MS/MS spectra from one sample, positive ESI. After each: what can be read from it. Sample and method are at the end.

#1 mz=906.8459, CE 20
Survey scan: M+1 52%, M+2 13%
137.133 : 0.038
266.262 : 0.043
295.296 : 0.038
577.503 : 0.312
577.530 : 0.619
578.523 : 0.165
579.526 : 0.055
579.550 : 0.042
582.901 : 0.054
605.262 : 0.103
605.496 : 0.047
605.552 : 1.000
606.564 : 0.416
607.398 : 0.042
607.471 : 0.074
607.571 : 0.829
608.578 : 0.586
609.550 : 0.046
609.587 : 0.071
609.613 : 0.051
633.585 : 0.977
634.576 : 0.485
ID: Composition C57H112NO6+; not identified further. (p = 0.98). RT = 608 s.
Peaks: m/z 634.576 C40H76NO4+; m/z 633.585 C41H77O4+; m/z 609.587 C39H77O4+; m/z 609.550 C38H73O5+; m/z 607.571 C39H75O4+; m/z 605.552 C39H73O4+

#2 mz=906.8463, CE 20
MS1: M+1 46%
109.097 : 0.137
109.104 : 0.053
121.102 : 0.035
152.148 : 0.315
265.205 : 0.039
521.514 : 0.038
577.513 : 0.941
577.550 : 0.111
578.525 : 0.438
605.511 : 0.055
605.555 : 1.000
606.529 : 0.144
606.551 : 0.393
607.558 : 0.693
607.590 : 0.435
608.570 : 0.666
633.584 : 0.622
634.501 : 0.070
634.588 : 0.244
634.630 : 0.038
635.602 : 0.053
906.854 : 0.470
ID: Composition C57H112NO6+; not identified further. Likely class: Glycerolipids. (p = 1.00). RT = 607 s.
Peaks: m/z 906.854 precursor; m/z 635.602 C41H79O4+; m/z 633.584 C41H77O4+; m/z 605.555 C39H73O4+

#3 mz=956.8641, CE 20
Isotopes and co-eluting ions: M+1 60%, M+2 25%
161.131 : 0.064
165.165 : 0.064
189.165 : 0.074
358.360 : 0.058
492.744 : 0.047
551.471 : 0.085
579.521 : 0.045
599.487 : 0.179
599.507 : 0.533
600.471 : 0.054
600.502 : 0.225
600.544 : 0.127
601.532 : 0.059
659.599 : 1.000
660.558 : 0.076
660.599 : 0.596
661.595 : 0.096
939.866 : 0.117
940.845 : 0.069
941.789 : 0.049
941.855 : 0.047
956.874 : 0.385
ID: Composition C61H114NO6+; not identified further. Likely class: Glycerolipids. (p = 1.00). RT = 602 s.
Peaks: m/z 956.874 precursor; m/z 660.558 C41H74NO5+; m/z 659.599 C43H79O4+; m/z 600.502 C38H66NO4+; m/z 599.507 C39H67O4+; m/z 551.471 C34H63O5+; m/z 189.165 C14H21+; m/z 165.165 C12H21+; m/z 161.131 C12H17+

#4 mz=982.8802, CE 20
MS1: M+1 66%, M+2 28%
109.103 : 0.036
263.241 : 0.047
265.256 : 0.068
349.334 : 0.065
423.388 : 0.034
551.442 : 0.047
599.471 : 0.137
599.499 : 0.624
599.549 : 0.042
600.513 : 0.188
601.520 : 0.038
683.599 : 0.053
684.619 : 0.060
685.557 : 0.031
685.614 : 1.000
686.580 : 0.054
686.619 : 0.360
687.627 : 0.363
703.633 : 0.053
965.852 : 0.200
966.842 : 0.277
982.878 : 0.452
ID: Composition C63H116NO6+; not identified further. Likely class: Glycerolipids. (p = 0.99). RT = 602 s.
Peaks: m/z 982.878 precursor; m/z 966.842 C62H112NO6+ (loss of CH4); m/z 965.852 C63H113O6+ (loss of NH3); m/z 687.627 C45H83O4+; m/z 685.614 C45H81O4+; m/z 684.619 C41H82NO6+; m/z 683.599 C45H79O4+; m/z 599.499 C39H67O4+; m/z 599.471 C38H63O5+

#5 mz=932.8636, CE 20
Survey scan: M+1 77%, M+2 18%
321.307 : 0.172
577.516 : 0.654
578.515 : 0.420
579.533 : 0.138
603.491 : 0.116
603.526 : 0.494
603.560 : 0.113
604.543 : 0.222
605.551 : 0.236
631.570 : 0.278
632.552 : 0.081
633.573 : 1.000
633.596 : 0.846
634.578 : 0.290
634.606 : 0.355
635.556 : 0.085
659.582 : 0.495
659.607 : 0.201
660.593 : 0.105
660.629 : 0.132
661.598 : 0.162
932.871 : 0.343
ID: Composition C59H114NO6+; not identified further. Likely class: Glycerolipids. (p = 0.98). RT = 610 s.
Peaks: m/z 932.871 precursor; m/z 660.629 C43H82NO3+; m/z 660.593 C42H78NO4+; m/z 635.556 C40H75O5+; m/z 631.570 C41H75O4+; m/z 605.551 C39H73O4+; m/z 579.533 C37H71O4+; m/z 578.515 C36H68NO4+; m/z 577.516 C37H69O4+

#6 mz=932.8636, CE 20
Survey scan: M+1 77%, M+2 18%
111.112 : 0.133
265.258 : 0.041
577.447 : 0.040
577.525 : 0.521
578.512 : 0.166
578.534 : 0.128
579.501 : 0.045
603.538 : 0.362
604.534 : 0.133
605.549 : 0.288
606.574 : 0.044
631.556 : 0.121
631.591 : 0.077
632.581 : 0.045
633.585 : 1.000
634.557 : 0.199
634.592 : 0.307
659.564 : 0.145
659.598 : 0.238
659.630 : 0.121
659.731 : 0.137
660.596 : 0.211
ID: Composition C59H114NO6+; not identified further. Likely class: Glycerolipids. (p = 0.99). RT = 609 s.
Peaks: m/z 660.596 C42H78NO4+; m/z 659.630 C44H83O3+; m/z 659.598 C43H79O4+; m/z 633.585 C41H77O4+; m/z 632.581 C37H78NO6+; m/z 631.591 C38H79O6+; m/z 605.549 C39H73O4+; m/z 604.534 C38H70NO4+; m/z 603.538 C39H71O4+; m/z 579.501 C36H67O5+; m/z 578.512 C36H68NO4+

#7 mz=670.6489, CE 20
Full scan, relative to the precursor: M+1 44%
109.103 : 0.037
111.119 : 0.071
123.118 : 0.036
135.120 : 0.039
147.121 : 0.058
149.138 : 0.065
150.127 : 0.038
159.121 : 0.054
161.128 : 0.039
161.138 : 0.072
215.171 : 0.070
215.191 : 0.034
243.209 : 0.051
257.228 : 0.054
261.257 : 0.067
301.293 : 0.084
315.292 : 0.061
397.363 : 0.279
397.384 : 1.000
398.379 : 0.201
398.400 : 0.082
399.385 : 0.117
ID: Composition C45H84NO2+; not identified further. (p = 0.96). RT = 609 s.
Peaks: m/z 398.400 C25H52NO2+; m/z 398.379 C28H48N+; m/z 397.384 C29H49+; m/z 261.257 C19H33+; m/z 257.228 C19H29+; m/z 243.209 C18H27+

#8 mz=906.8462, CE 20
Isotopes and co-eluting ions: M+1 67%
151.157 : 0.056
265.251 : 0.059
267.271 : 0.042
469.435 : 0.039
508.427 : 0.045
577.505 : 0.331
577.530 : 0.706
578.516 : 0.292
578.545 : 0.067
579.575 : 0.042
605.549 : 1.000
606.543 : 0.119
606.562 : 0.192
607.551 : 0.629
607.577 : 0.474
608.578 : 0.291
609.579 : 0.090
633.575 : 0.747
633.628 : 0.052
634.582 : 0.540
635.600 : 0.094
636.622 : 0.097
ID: Composition C57H112NO6+; not identified further. (p = 0.95). RT = 609 s.
Peaks: m/z 635.600 C41H79O4+; m/z 634.582 C40H76NO4+; m/z 606.543 C38H72NO4+; m/z 605.549 C39H73O4+; m/z 579.575 C38H75O3+; m/z 578.516 C36H68NO4+; m/z 265.251 C18H33O+

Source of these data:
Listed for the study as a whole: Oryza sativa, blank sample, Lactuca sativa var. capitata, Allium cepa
MS platform: Waters Xevo G2 Q-Tof
Sample metadata: tissue: Endosperm; cultivar: Nanbu komugi; organism: Triticum aestivum
Data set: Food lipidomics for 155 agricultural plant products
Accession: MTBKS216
